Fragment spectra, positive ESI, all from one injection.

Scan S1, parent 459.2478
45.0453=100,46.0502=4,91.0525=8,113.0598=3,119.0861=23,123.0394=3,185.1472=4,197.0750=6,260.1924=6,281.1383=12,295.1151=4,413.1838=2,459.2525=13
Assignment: Not annotated.

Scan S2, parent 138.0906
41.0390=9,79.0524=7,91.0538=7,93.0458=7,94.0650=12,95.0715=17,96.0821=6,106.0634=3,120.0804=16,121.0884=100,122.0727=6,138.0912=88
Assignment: Likely formula C8H11NO ([M+H]+, ion C8H12NO+). Confidence 0.73.
Annotated peaks: 138.0912: precursor; 120.0804: C8H10N+ (loss of H2O); 96.0821: C6H10N+ (loss of C2H2O); 94.0650: C6H8N+ (loss of C2H4O); 91.0538: C7H7+ (loss of CH5NO); 41.0390: C3H5+ (loss of C5H7NO)
Ranked candidates: 2,4,6-Trimethylpyridine 1-oxide, Cc1cc(C)[n+]([O-])c(C)c1 as [M+H]+, p=25%; 1-hydroxy-2,4,5-trimethylpyridin-1-ium, Cc1cc(C)[n+](O)cc1C as [M]+, p=13%; 1-hydroxy-2,3,6-trimethylpyridin-1-ium, Cc1ccc(C)[n+](O)c1C as [M]+, p=9%; 1-hydroxy-2,3,4-trimethylpyridin-1-ium, Cc1cc[n+](O)c(C)c1C as [M]+, p=7%; 2,3,5-trimethyl-1-oxidopyridin-1-ium, Cc1cc(C)c(C)[n+]([O-])c1 as [M+H]+, p=4%; none of these, p=42%

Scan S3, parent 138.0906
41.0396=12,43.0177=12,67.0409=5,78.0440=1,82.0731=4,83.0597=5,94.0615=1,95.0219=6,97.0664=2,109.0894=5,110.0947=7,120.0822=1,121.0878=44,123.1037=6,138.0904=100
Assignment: Likely formula C8H11NO ([M+H]+, ion C8H12NO+). Confidence 0.85.
Annotated peaks: 138.0904: precursor; 110.0947: C7H12N+ (loss of CO); 43.0177: C2H3O+ (loss of C6H9N); 41.0396: C3H5+ (loss of C5H7NO)

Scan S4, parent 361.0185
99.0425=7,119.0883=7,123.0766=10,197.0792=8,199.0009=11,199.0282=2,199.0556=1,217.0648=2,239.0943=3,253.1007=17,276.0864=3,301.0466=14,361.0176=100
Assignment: No annotation.

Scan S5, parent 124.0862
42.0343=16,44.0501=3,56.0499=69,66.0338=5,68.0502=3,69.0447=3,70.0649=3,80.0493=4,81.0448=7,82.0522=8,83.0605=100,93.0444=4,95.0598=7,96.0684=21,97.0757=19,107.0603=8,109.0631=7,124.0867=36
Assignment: Ion formula C6H10N3+; adduct and structure open. Confidence 1.00.
Annotated peaks: 124.0867: precursor; 107.0603: C6H7N2+ (loss of NH3); 97.0757: C5H9N2+ (loss of HCN); 95.0598: C5H7N2+ (loss of CH3N); 83.0605: C4H7N2+ (loss of C2H3N); 81.0448: C4H5N2+ (loss of C2H5N); 66.0338: C4H4N+ (loss of C2H6N2); 56.0499: C3H6N+ (loss of C3H4N2); 42.0343: C2H4N+ (loss of C4H6N2)

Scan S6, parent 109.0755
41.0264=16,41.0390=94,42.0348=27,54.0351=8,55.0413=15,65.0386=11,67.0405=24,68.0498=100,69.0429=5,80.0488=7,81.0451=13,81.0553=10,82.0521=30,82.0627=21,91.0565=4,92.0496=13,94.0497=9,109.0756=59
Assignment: Ion formula C6H9N2+; adduct and structure open. Confidence 1.00.
Annotated peaks: 109.0756: precursor; 92.0496: C6H6N+ (loss of NH3); 81.0451: C4H5N2+ (loss of C2H4); 80.0488: C5H6N+ (loss of CH3N); 68.0498: C4H6N+ (loss of C2H3N); 65.0386: C5H5+ (loss of CH4N2); 54.0351: C3H4N+ (loss of C3H5N); 42.0348: C2H4N+ (loss of C4H5N); 41.0390: C3H5+ (loss of C3H4N2)

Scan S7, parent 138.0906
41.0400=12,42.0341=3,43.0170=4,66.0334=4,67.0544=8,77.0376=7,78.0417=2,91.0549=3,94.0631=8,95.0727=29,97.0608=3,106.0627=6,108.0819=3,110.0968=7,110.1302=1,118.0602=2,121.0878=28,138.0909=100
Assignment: Ion formula C8H12NO+; adduct and structure open. Confidence 1.00.
Annotated peaks: 138.0909: precursor; 110.0968: C7H12N+ (loss of CO); 108.0819: C7H10N+ (loss of CH2O); 91.0549: C7H7+ (loss of CH5NO); 77.0376: C6H5+ (loss of C2H7NO); 67.0544: C5H7+ (loss of C3H5NO); 66.0334: C4H4N+ (loss of C4H8O); 43.0170: C2H3O+ (loss of C6H9N); 42.0341: C2H4N+ (loss of C6H8O); 41.0400: C3H5+ (loss of C5H7NO)
Ranked candidates for C8H12NO [M]+: 1-hydroxy-3,4,5-trimethylpyridin-1-ium, Cc1c[n+](O)cc(C)c1C, p=16%; 1-hydroxy-2,3,6-trimethylpyridin-1-ium, Cc1ccc(C)[n+](O)c1C, p=14%; 1-hydroxy-2,4,6-trimethylpyridin-1-ium, Cc1cc(C)[n+](O)c(C)c1, p=9%; 1-hydroxy-2,3,4-trimethylpyridin-1-ium, Cc1cc[n+](O)c(C)c1C, p=9%; none of these, p=52%

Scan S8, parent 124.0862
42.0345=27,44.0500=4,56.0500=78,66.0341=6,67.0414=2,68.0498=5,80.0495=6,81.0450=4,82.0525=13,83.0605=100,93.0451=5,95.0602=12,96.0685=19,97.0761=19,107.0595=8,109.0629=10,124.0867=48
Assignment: Ion formula C6H10N3+; adduct and structure open. Confidence 1.00.
Annotated peaks: 124.0867: precursor; 107.0595: C6H7N2+ (loss of NH3); 97.0761: C5H9N2+ (loss of HCN); 95.0602: C5H7N2+ (loss of CH3N); 93.0451: C5H5N2+ (loss of CH5N); 83.0605: C4H7N2+ (loss of C2H3N); 80.0495: C5H6N+ (loss of CH4N2); 68.0498: C4H6N+ (loss of C2H4N2); 66.0341: C4H4N+ (loss of C2H6N2); 56.0500: C3H6N+ (loss of C3H4N2); 42.0345: C2H4N+ (loss of C4H6N2)

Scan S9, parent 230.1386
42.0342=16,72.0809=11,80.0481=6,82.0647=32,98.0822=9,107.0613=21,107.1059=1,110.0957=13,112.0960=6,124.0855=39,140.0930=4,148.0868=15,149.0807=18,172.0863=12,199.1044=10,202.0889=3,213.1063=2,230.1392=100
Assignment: Ion formula C12H16N5+; adduct and structure open. Likely class: Diazines. Confidence 0.94.
Annotated peaks: 230.1392: precursor; 172.0863: C10H10N3+ (loss of C2H6N2); 149.0807: C7H9N4+ (loss of C5H7N); 148.0868: C8H10N3+ (loss of C4H6N2); 140.0930: C5H10N5+ (loss of C7H6); 124.0855: C6H10N3+ (loss of C6H6N2); 110.0957: C7H12N+ (loss of C5H4N4); 107.0613: C6H7N2+ (loss of C6H9N3); 82.0647: C5H8N+ (loss of C7H8N4); 80.0481: C5H6N+ (loss of C7H10N4); 72.0809: C4H10N+ (loss of C8H6N4); 42.0342: C2H4N+ (loss of C10H12N4)

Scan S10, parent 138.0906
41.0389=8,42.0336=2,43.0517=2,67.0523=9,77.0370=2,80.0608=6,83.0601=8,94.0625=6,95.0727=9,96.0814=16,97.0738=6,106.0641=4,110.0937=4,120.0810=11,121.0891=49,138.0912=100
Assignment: Likely formula C8H11NO ([M+H]+, ion C8H12NO+). Confidence 0.72.
Annotated peaks: 138.0912: precursor; 120.0810: C8H10N+ (loss of H2O); 106.0641: C7H8N+ (loss of CH4O); 96.0814: C6H10N+ (loss of C2H2O); 41.0389: C3H5+ (loss of C5H7NO)
Ranked candidates: 2,4,6-Trimethylpyridine 1-oxide, Cc1cc(C)[n+]([O-])c(C)c1 as [M+H]+, p=25%; 1-hydroxy-2,4,5-trimethylpyridin-1-ium, Cc1cc(C)[n+](O)cc1C as [M]+, p=13%; 1-hydroxy-2,3,6-trimethylpyridin-1-ium, Cc1ccc(C)[n+](O)c1C as [M]+, p=9%; 1-hydroxy-2,3,4-trimethylpyridin-1-ium, Cc1cc[n+](O)c(C)c1C as [M]+, p=7%; 2,3,5-trimethyl-1-oxidopyridin-1-ium, Cc1cc(C)c(C)[n+]([O-])c1 as [M+H]+, p=4%; none of these, p=42%

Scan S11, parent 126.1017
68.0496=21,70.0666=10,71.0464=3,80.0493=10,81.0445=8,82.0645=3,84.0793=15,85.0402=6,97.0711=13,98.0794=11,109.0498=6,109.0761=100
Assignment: Likely formula C6H11N3 ([M+H]+, ion C6H12N3+). Confidence 0.95.
Annotated peaks: 109.0761: C6H9N2+ (loss of NH3); 84.0793: C5H10N+ (loss of CH2N2); 81.0445: C4H5N2+ (loss of C2H7N); 80.0493: C5H6N+ (loss of CH6N2); 70.0666: C4H8N+ (loss of C2H4N2); 68.0496: C4H6N+ (loss of C2H6N2)

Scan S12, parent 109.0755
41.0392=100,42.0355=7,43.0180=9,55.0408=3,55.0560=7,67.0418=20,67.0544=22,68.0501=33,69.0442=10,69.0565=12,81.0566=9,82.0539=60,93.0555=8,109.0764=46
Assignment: Ion formula C6H9N2+; adduct and structure open. Confidence 1.00.
Annotated peaks: 109.0764: precursor; 69.0442: C3H5N2+ (loss of C3H4); 68.0501: C4H6N+ (loss of C2H3N); 67.0544: C5H7+ (loss of CH2N2); 41.0392: C3H5+ (loss of C3H4N2)

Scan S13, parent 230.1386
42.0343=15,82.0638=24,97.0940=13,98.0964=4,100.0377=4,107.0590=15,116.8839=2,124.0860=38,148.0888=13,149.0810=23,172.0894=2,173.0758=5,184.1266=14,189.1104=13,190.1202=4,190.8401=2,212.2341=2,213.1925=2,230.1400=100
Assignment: Ion formula C12H16N5+; adduct and structure open. Confidence 0.94.
Annotated peaks: 230.1400: precursor; 149.0810: C7H9N4+ (loss of C5H7N); 124.0860: C6H10N3+ (loss of C6H6N2); 107.0590: C6H7N2+ (loss of C6H9N3); 82.0638: C5H8N+ (loss of C7H8N4); 42.0343: C2H4N+ (loss of C10H12N4)

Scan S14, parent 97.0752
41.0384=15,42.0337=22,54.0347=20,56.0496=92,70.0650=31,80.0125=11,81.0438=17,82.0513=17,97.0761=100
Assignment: Ion formula C5H9N2+; adduct and structure open. Confidence 1.00.
Annotated peaks: 97.0761: precursor; 81.0438: C4H5N2+ (loss of CH4); 70.0650: C4H8N+ (loss of HCN); 56.0496: C3H6N+ (loss of C2H3N); 54.0347: C3H4N+ (loss of C2H5N); 42.0337: C2H4N+ (loss of C3H5N); 41.0384: C3H5+ (loss of C2H4N2)

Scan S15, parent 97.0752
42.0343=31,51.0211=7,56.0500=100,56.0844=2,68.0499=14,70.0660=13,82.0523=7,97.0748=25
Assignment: Ion formula C5H9N2+; adduct and structure open. Confidence 1.00.
Annotated peaks: 97.0748: precursor; 70.0660: C4H8N+ (loss of HCN); 68.0499: C4H6N+ (loss of CH3N); 56.0500: C3H6N+ (loss of C2H3N); 42.0343: C2H4N+ (loss of C3H5N)

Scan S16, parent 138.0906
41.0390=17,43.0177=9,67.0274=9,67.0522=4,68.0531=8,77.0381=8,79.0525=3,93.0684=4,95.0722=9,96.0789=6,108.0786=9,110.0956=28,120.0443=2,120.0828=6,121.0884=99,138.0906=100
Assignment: Likely formula C8H11NO ([M+H]+, ion C8H12NO+). Confidence 0.73.
Annotated peaks: 138.0906: precursor; 110.0956: C7H12N+ (loss of CO); 77.0381: C6H5+ (loss of C2H7NO); 43.0177: C2H3O+ (loss of C6H9N); 41.0390: C3H5+ (loss of C5H7NO)
Ranked candidates: 2,4,6-Trimethylpyridine 1-oxide, Cc1cc(C)[n+]([O-])c(C)c1 as [M+H]+, p=25%; 1-hydroxy-2,4,5-trimethylpyridin-1-ium, Cc1cc(C)[n+](O)cc1C as [M]+, p=13%; 1-hydroxy-2,3,6-trimethylpyridin-1-ium, Cc1ccc(C)[n+](O)c1C as [M]+, p=9%; 1-hydroxy-2,3,4-trimethylpyridin-1-ium, Cc1cc[n+](O)c(C)c1C as [M]+, p=7%; 2,3,5-trimethyl-1-oxidopyridin-1-ium, Cc1cc(C)c(C)[n+]([O-])c1 as [M+H]+, p=4%; none of these, p=42%

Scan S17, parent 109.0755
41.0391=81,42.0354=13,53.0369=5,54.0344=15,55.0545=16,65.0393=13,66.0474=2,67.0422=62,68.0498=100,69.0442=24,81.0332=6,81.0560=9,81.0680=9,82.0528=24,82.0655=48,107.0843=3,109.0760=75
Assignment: Ion formula C6H9N2+; adduct and structure open. Confidence 1.00.
Annotated peaks: 109.0760: precursor; 82.0655: C5H8N+ (loss of HCN); 69.0442: C3H5N2+ (loss of C3H4); 68.0498: C4H6N+ (loss of C2H3N); 65.0393: C5H5+ (loss of CH4N2); 55.0545: C4H7+ (loss of C2H2N2); 54.0344: C3H4N+ (loss of C3H5N); 53.0369: C4H5+ (loss of C2H4N2); 42.0354: C2H4N+ (loss of C4H5N); 41.0391: C3H5+ (loss of C3H4N2)

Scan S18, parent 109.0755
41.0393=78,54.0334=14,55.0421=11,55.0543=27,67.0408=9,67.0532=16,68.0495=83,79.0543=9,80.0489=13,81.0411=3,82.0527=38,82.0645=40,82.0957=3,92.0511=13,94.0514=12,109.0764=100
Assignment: Ion formula C6H9N2+; adduct and structure open. Confidence 1.00.
Annotated peaks: 109.0764: precursor; 82.0645: C5H8N+ (loss of HCN); 80.0489: C5H6N+ (loss of CH3N); 68.0495: C4H6N+ (loss of C2H3N); 67.0532: C5H7+ (loss of CH2N2); 55.0543: C4H7+ (loss of C2H2N2); 54.0334: C3H4N+ (loss of C3H5N); 41.0393: C3H5+ (loss of C3H4N2)

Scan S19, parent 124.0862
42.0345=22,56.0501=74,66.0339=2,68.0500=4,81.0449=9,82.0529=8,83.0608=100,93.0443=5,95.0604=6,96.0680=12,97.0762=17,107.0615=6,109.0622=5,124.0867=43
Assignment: Ion formula C6H10N3+; adduct and structure open. Confidence 1.00.
Annotated peaks: 124.0867: precursor; 107.0615: C6H7N2+ (loss of NH3); 97.0762: C5H9N2+ (loss of HCN); 95.0604: C5H7N2+ (loss of CH3N); 93.0443: C5H5N2+ (loss of CH5N); 83.0608: C4H7N2+ (loss of C2H3N); 81.0449: C4H5N2+ (loss of C2H5N); 56.0501: C3H6N+ (loss of C3H4N2); 42.0345: C2H4N+ (loss of C4H6N2)

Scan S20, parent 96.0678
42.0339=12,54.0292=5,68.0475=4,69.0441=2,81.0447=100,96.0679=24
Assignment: No confident match or formula.

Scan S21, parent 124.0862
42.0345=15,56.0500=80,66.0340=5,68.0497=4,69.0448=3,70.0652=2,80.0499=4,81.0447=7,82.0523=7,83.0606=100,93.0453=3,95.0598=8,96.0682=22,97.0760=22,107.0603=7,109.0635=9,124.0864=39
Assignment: Ion formula C6H10N3+; adduct and structure open. Confidence 1.00.
Annotated peaks: 124.0864: precursor; 107.0603: C6H7N2+ (loss of NH3); 97.0760: C5H9N2+ (loss of HCN); 95.0598: C5H7N2+ (loss of CH3N); 83.0606: C4H7N2+ (loss of C2H3N); 81.0447: C4H5N2+ (loss of C2H5N); 66.0340: C4H4N+ (loss of C2H6N2); 56.0500: C3H6N+ (loss of C3H4N2); 42.0345: C2H4N+ (loss of C4H6N2)

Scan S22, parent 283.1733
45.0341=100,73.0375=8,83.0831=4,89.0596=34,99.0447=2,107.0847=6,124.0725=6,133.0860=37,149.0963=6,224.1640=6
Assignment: [M+H]+ of C12H26O7: Hexaethylene glycol, OCCOCCOCCOCCOCCOCCO. Confidence 0.93.
Annotated peaks: 149.0963: C10H13O+ (loss of C2H14O6); 133.0860: C6H13O3+ (loss of C6H14O4); 107.0847: C8H11+ (loss of C4H16O7); 89.0596: C4H9O2+ (loss of C8H18O5); 45.0341: C2H5O+
Ranked candidates for C12H26O7 [M+H]+: Hexaethylene glycol, OCCOCCOCCOCCOCCOCCO, p=93%; none of these, p=7%

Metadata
Organism: Homo sapiens
MS platform: 6545 Q-TOF LC/MS
Study design: The study tests how chromatographic conditions affect compound identification in untargeted metabolomics of human samples. HILIC and reversed-phase LC were compared while varying injection volume, sample dilution, gradient length and iterative acquisition.
Dataset: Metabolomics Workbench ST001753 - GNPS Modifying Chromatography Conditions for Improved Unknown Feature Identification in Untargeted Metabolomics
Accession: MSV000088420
